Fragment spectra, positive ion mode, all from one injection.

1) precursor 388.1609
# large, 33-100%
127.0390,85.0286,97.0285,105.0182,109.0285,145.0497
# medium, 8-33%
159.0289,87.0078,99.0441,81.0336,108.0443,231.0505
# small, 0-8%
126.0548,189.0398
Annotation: Ion C17H26NO9+, likely [M+NH4]+ of C17H22O9; structure open. Class: Organooxygen compounds. (p = 0.99). It comes off at 3.0 min.
Fragment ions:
231.0505 = C9H11O7+ (C8H15NO2 lost)
189.0398 = C7H9O6+ (C10H17NO3 lost)
159.0289 = C6H7O5+
145.0497 = C6H9O4+
127.0390 = C6H7O3+
109.0285 = C6H5O2+
105.0182 = C3H5O4+
99.0441 = C5H7O2+
97.0285 = C5H5O2+
87.0078 = C3H3O3+
85.0286 = C4H5O2+
81.0336 = C5H5O+
Ranked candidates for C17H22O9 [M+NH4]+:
O=C(O)CC(=O)OCC1OC(OCCc2ccccc2)C(O)C(O)C1O (in silico) (15%)
something else (85%)

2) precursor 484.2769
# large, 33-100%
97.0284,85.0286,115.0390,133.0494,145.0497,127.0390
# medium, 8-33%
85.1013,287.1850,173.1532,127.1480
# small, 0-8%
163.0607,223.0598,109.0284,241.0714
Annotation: Ion C21H42NO11+, likely [M+NH4]+ of C21H38O11; structure open. Class: Fatty Acyls. (p = 0.99). It comes off at 3.3 min.
Fragment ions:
287.1850 = C15H27O5+ (C6H15NO6 lost)
241.0714 = C11H13O6+
223.0598 = C11H11O5+
173.1532 = C10H21O2+
163.0607 = C6H11O5+
145.0497 = C6H9O4+
133.0494 = C5H9O4+
127.1480 = C9H19+
127.0390 = C6H7O3+
115.0390 = C5H7O3+
109.0284 = C6H5O2+
97.0284 = C5H5O2+
85.1013 = C6H13+
85.0286 = C4H5O2+

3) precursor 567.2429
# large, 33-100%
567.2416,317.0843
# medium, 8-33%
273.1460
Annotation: The ion is C26H40NaO12+. (p = 0.95). It comes off at 3.3 min.
Fragment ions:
567.2416 = precursor
317.0843 = C11H18NaO9+
273.1460 = C15H22NaO3+

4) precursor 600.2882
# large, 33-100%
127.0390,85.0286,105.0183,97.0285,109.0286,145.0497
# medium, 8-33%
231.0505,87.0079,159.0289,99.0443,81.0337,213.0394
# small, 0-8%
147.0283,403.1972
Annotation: Ion C25H46NO15+, likely [M+NH4]+ of C25H42O15; structure open. (p = 0.99). It comes off at 3.3 min.
Fragment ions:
231.0505 = C9H11O7+
213.0394 = C9H9O6+
159.0289 = C6H7O5+
147.0283 = C5H7O5+
145.0497 = C6H9O4+
127.0390 = C6H7O3+
109.0286 = C6H5O2+
105.0183 = C3H5O4+
99.0443 = C5H7O2+
97.0285 = C5H5O2+
87.0079 = C3H3O3+
85.0286 = C4H5O2+
81.0337 = C5H5O+

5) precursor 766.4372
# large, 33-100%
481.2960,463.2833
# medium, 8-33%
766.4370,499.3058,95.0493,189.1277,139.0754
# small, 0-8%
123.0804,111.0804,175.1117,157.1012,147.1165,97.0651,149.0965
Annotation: Ion C40H64NO13+, likely [M+NH4]+ of C40H60O13; structure open. (p = 0.92). It comes off at 3.7 min.
Fragment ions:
766.4370 = precursor
499.3058 = C30H43O6+
481.2960 = C30H41O5+
189.1277 = C13H17O+
175.1117 = C12H15O+
157.1012 = C12H13+
149.0965 = C10H13O+
147.1165 = C11H15+
139.0754 = C8H11O2+
123.0804 = C8H11O+
111.0804 = C7H11O+
97.0651 = C6H9O+
95.0493 = C6H7O+

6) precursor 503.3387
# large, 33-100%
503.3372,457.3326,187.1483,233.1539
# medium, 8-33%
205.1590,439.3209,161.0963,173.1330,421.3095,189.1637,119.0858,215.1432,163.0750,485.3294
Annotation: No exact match. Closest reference: Arjungenin, CC1(C)CCC2(C(=O)O)CCC3(C)C(=CCC4C5(C)CC(O)C(O)C(C)(CO)C5CCC43C)C2C1O ([M+H-H2O]+ 487.3418), shifted by +15.9949 (+O). Ion formula C30H47O6+. Treat the relationship as a lead only. It comes off at 4.2 min.
Fragment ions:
503.3372 = precursor
457.3326 = C29H45O4+ (CH2O2 lost)
439.3209 = C29H43O3+ (CH2O2 + H2O lost)
421.3095 = C29H41O2+ (CH6O4 lost)
233.1539 = C15H21O2+
215.1432 = C15H19O+
205.1590 = C14H21O+
189.1637 = C14H21+
187.1483 = C14H19+
173.1330 = C13H17+
161.0963 = C11H13O+
119.0858 = C9H11+

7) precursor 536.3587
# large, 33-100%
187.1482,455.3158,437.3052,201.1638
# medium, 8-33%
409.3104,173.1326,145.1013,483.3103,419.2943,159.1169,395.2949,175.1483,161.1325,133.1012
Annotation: Ion C30H50NO7+, likely [M+NH4]+ of C30H46O7; structure open. (p = 0.97). It comes off at 4.5 min.
Fragment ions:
483.3103 = C30H43O5+ (2 H2O + NH3 lost)
455.3158 = C29H43O4+ (CH7NO3 lost)
437.3052 = C29H41O3+ (CH9NO4 lost)
419.2943 = C29H39O2+ (CH11NO5 lost)
409.3104 = C28H41O2+ (C2H9NO5 lost)
395.2949 = C27H39O2+ (C3H11NO5 lost)
201.1638 = C15H21+
187.1482 = C14H19+
175.1483 = C13H19+
173.1326 = C13H17+
161.1325 = C12H17+
159.1169 = C12H15+
145.1013 = C11H13+
133.1012 = C10H13+
Ranked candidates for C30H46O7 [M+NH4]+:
CC1(C)CCC2(C(=O)O)CCC3(C)C(=CCC4C5(C)CC(O)C(O)C(C)(C(=O)O)C5CCC43C)C2C1O (6%)
Presenegenin, CC1(C)CCC2(C(=O)O)CCC3(CO)C(=CCC4C5(C)CC(O)C(O)C(C)(C(=O)O)C5CCC43C)C2C1 (4%)
Corosin, CC1CCC2(C(=O)O)CCC3(C)C(=CCC4C5(C)CC(O)C(O)C(C)(C(=O)O)C5CCC43C)C2C1(C)O (3%)
something else (87%)

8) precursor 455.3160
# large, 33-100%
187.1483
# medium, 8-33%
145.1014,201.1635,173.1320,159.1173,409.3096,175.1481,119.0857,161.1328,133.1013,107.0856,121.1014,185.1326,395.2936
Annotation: The ion is C29H43O4+. (p = 1.00) Possibly an in-source product of scan 7. It comes off at 4.5 min.
Fragment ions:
409.3096 = C28H41O2+ (CH2O2 lost)
395.2936 = C27H39O2+ (C2H4O2 lost)
201.1635 = C15H21+
187.1483 = C14H19+
185.1326 = C14H17+
175.1481 = C13H19+
173.1320 = C13H17+
161.1328 = C12H17+
159.1173 = C12H15+
145.1014 = C11H13+
133.1013 = C10H13+
121.1014 = C9H13+
119.0857 = C9H11+
107.0856 = C8H11+

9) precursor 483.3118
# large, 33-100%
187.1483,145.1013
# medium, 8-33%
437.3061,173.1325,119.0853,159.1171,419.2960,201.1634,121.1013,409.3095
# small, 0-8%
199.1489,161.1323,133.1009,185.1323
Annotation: The ion is C30H43O5+. (p = 1.00). It comes off at 4.6 min.
Fragment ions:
437.3061 = C29H41O3+ (CH2O2 lost)
419.2960 = C29H39O2+ (CH2O2 + H2O lost)
409.3095 = C28H41O2+ (C2H2O3 lost)
201.1634 = C15H21+
199.1489 = C15H19+
187.1483 = C14H19+
185.1323 = C14H17+
173.1325 = C13H17+
161.1323 = C12H17+
159.1171 = C12H15+
145.1013 = C11H13+
133.1009 = C10H13+
121.1013 = C9H13+
119.0853 = C9H11+

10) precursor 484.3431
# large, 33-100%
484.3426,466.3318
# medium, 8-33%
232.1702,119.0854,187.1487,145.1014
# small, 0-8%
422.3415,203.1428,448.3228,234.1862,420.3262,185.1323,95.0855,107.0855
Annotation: The ion is C30H46NO4+. (p = 0.99). It comes off at 4.6 min.
Fragment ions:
484.3426 = precursor
466.3318 = C30H44NO3+ (H2O lost)
448.3228 = C30H42NO2+ (2 H2O lost)
422.3415 = C29H44NO+ (CH2O3 lost)
420.3262 = C29H42NO+ (CH2O2 + H2O lost)
234.1862 = C15H24NO+
232.1702 = C15H22NO+
203.1428 = C14H19O+
187.1487 = C14H19+
185.1323 = C14H17+
145.1014 = C11H13+
119.0854 = C9H11+
107.0855 = C8H11+
95.0855 = C7H11+

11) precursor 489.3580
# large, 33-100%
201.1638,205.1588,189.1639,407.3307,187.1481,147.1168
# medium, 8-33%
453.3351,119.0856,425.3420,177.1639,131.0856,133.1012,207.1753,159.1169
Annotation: C30H48O5, [M+H]+: euscaphic acid or an isomer (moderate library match). CC1CCC2(C(=O)O)CCC3(C)C(=CCC4C5(C)CC(O)C(O)C(C)(C)C5CCC43C)C2C1(C)O Ambiguous: arjunic acid (CC1(C)CCC2(C(=O)O)CCC3(C)C(=CCC4C5(C)CC(O)C(O)C(C)(C)C5CCC43C)C2C1O) fits too. It comes off at 4.8 min.
Fragment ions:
425.3420 = C29H45O2+ (CH2O2 + H2O lost)
407.3307 = C29H43O+ (CH6O4 lost)
207.1753 = C14H23O+
205.1588 = C14H21O+
201.1638 = C15H21+
189.1639 = C14H21+
187.1481 = C14H19+
177.1639 = C13H21+
159.1169 = C12H15+
147.1168 = C11H15+
133.1012 = C10H13+
131.0856 = C10H11+
119.0856 = C9H11+

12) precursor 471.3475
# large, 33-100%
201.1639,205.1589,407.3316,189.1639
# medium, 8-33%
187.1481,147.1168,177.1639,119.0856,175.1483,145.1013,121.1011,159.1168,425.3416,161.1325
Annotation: The ion is C30H47O4+. Class: Prenol lipids. (p = 1.00). It comes off at 4.8 min.
Fragment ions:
425.3416 = C29H45O2+ (CH2O2 lost)
407.3316 = C29H43O+ (CH2O2 + H2O lost)
205.1589 = C14H21O+
201.1639 = C15H21+
189.1639 = C14H21+
187.1481 = C14H19+
177.1639 = C13H21+
175.1483 = C13H19+
161.1325 = C12H17+
159.1168 = C12H15+
147.1168 = C11H15+
145.1013 = C11H13+
121.1011 = C9H13+
119.0856 = C9H11+
Ranked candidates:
euscaphic acid, CC1CCC2(C(=O)O)CCC3(C)C(=CCC4C5(C)CC(O)C(O)C(C)(C)C5CCC43C)C2C1(C)O as [M+H-H2O]+ (30%)
Goreishic acid I, CC1=C2C3=CCC4C5(C)CC(O)C(O)C(C)(C)C5CCC4(C)C3(C)CCC2(C(=O)O)CCC1C as [M+H]+ (4%)
3-Oxopomolic acid, CC1CCC2(C(=O)O)CCC3(C)C(=CCC4C5(C)CCC(=O)C(C)(C)C5CCC43C)C2C1(C)O as [M+H]+ (3%)
something else (63%)

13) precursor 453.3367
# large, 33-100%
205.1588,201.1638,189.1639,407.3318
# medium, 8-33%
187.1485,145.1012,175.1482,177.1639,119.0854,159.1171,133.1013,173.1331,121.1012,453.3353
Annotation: The ion is C30H45O3+. Class: Prenol lipids. (p = 1.00). It comes off at 4.8 min.
Fragment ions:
453.3353 = precursor
407.3318 = C29H43O+ (CH2O2 lost)
205.1588 = C14H21O+
201.1638 = C15H21+
189.1639 = C14H21+
187.1485 = C14H19+
177.1639 = C13H21+
175.1482 = C13H19+
173.1331 = C13H17+
159.1171 = C12H15+
145.1012 = C11H13+
133.1013 = C10H13+
121.1012 = C9H13+
119.0854 = C9H11+

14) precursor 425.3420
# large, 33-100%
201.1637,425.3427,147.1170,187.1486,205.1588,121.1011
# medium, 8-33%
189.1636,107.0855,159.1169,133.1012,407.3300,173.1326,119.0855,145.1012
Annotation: The ion is C29H45O2+. Class: Prenol lipids. (p = 0.99) Co-elutes with scan 11, which gives this ion as a fragment: possibly formed in the source. It comes off at 4.8 min.
Fragment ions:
425.3427 = precursor
407.3300 = C29H43O+ (H2O lost)
205.1588 = C14H21O+
201.1637 = C15H21+
189.1636 = C14H21+
187.1486 = C14H19+
173.1326 = C13H17+
159.1169 = C12H15+
147.1170 = C11H15+
145.1012 = C11H13+
133.1012 = C10H13+
121.1011 = C9H13+
119.0855 = C9H11+
107.0855 = C8H11+

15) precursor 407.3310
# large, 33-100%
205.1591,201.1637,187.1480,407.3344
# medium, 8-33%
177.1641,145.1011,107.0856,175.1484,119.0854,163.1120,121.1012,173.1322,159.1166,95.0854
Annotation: The ion is C29H43O+. (p = 0.97) Possibly an in-source product of scan 11. It comes off at 4.8 min.
Fragment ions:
407.3344 = precursor
205.1591 = C14H21O+
201.1637 = C15H21+
187.1480 = C14H19+
177.1641 = C13H21+
175.1484 = C13H19+
173.1322 = C13H17+
163.1120 = C11H15O+
159.1166 = C12H15+
145.1011 = C11H13+
121.1012 = C9H13+
119.0854 = C9H11+
107.0856 = C8H11+
95.0854 = C7H11+

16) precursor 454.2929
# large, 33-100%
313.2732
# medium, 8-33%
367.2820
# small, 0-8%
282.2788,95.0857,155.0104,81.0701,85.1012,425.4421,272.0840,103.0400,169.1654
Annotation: [M+H]+ of LPE 16:0, C21H44NO7P (rule-based lipid annotation). It comes off at 5.1 min.
Fragment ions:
313.2732 = C19H37O3+ (C2H8NO4P lost)
282.2788 = C18H36NO+ (C3H9O6P lost)
95.0857 = C7H11+

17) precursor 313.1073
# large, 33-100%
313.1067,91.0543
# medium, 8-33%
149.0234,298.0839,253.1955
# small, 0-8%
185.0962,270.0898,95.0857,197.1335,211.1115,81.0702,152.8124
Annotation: Ion C18H17O5+, likely [M+H]+ of C18H16O5; structure open. (p = 0.85). It comes off at 5.3 min.
Fragment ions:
313.1067 = precursor
298.0839 = C17H14O5+•
185.0962 = C13H13O+ (C5H4O4 lost)
149.0234 = C8H5O3+ (C10H12O2 lost)
95.0857 = C7H11+
91.0543 = C7H7+

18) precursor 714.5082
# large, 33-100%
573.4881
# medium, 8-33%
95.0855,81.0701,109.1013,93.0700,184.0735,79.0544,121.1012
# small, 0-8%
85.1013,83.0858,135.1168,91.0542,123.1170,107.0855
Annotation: The ion is C39H73NO8P+. Class: Glycerophospholipids. (p = 1.00). It comes off at 5.4 min.
Fragment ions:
573.4881 = C37H65O4+ (C2H8NO4P lost)
184.0735 = C5H15NO4P+
135.1168 = C10H15+
123.1170 = C9H15+
121.1012 = C9H13+
109.1013 = C8H13+
107.0855 = C8H11+
95.0855 = C7H11+
93.0700 = C7H9+
91.0542 = C7H7+
85.1013 = C6H13+
83.0858 = C6H11+
81.0701 = C6H9+
79.0544 = C6H7+

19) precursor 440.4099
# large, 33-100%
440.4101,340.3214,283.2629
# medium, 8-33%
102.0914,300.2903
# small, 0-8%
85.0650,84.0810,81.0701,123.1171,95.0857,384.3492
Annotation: Ion C27H54NO3+, likely [M+H]+ of C27H53NO3; structure open. (p = 0.97). It comes off at 5.6 min.
Fragment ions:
440.4101 = precursor
340.3214 = C21H42NO2+ (C6H12O lost)
300.2903 = C18H38NO2+ (C9H16O lost)
283.2629 = C18H35O2+ (C9H19NO lost)
123.1171 = C9H15+
102.0914 = C5H12NO+
85.0650 = C5H9O+
84.0810 = C5H10N+
81.0701 = C6H9+
Ranked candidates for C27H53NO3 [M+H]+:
CCCCCCCCCCCCCCCC(=O)OCCN1C(C)(C)CC(O)CC1(C)C (in silico) (20%)
something else (80%)

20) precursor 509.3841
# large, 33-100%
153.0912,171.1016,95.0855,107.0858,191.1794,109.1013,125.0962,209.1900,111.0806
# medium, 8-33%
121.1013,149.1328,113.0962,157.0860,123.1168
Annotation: The ion is C30H53O6+. (p = 1.00). It comes off at 5.7 min.
Fragment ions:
209.1900 = C14H25O+
191.1794 = C14H23+
171.1016 = C9H15O3+
157.0860 = C8H13O3+
153.0912 = C9H13O2+
149.1328 = C11H17+
125.0962 = C8H13O+
123.1168 = C9H15+
121.1013 = C9H13+
113.0962 = C7H13O+
111.0806 = C7H11O+
109.1013 = C8H13+
107.0858 = C8H11+
95.0855 = C7H11+

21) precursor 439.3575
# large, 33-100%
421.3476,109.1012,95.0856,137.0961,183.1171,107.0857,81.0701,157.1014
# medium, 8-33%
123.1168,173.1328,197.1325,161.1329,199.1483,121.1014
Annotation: The ion is C30H47O2+. (p = 0.99). It comes off at 6.2 min.
Fragment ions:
421.3476 = C30H45O+ (H2O lost)
199.1483 = C15H19+
197.1325 = C15H17+
183.1171 = C14H15+
173.1328 = C13H17+
161.1329 = C12H17+
157.1014 = C12H13+
137.0961 = C9H13O+
123.1168 = C9H15+
121.1014 = C9H13+
109.1012 = C8H13+
107.0857 = C8H11+
95.0856 = C7H11+
81.0701 = C6H9+

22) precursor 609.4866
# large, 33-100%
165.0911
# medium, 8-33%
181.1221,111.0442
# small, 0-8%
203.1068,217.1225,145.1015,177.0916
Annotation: The ion is C40H65O4+. (p = 0.92). It comes off at 6.9 min.
Fragment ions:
217.1225 = C14H17O2+
203.1068 = C13H15O2+
181.1221 = C11H17O2+
165.0911 = C10H13O2+
111.0442 = C6H7O2+

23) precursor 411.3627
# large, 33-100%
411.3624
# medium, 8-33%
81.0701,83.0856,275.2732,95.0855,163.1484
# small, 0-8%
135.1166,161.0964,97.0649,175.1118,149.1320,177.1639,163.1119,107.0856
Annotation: The ion is C29H47O+. Class: Steroids and steroid derivatives. (p = 1.00). It comes off at 7.2 min.
Fragment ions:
411.3624 = precursor
275.2732 = C20H35+ (C9H12O lost)
177.1639 = C13H21+
175.1118 = C12H15O+
163.1484 = C12H19+
163.1119 = C11H15O+
161.0964 = C11H13O+
149.1320 = C11H17+
135.1166 = C10H15+
107.0856 = C8H11+
97.0649 = C6H9O+
95.0855 = C7H11+
83.0856 = C6H11+
81.0701 = C6H9+

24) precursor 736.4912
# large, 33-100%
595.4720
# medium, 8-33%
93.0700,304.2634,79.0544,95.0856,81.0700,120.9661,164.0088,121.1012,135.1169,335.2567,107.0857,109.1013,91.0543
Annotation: Ion C41H71NO8P+, likely [M+H]+ of C41H70NO8P; structure open. (p = 0.98). It comes off at 7.7 min.
Fragment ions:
595.4720 = C39H63O4+ (C2H8NO4P lost)
304.2634 = C20H34NO+
135.1169 = C10H15+
121.1012 = C9H13+
109.1013 = C8H13+
107.0857 = C8H11+
95.0856 = C7H11+
93.0700 = C7H9+
91.0543 = C7H7+
81.0700 = C6H9+
79.0544 = C6H7+

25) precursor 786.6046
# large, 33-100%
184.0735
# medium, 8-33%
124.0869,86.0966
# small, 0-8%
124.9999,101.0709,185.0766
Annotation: phosphatidylcholine; PC 36:2; C44H84NO8P; [M+H]+. It comes off at 7.7 min.
Fragment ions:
184.0735 = C5H15NO4P+
124.9999 = C2H6O4P+
86.0966 = C5H12N+

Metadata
Organism or sample type: Cucumis melo
Acquired on: Q Exactive
This injection: treatment: Pseudomonas 1606 and 3610 together; material: root
Title: bacterized plants
Keywords: Bacterized plants
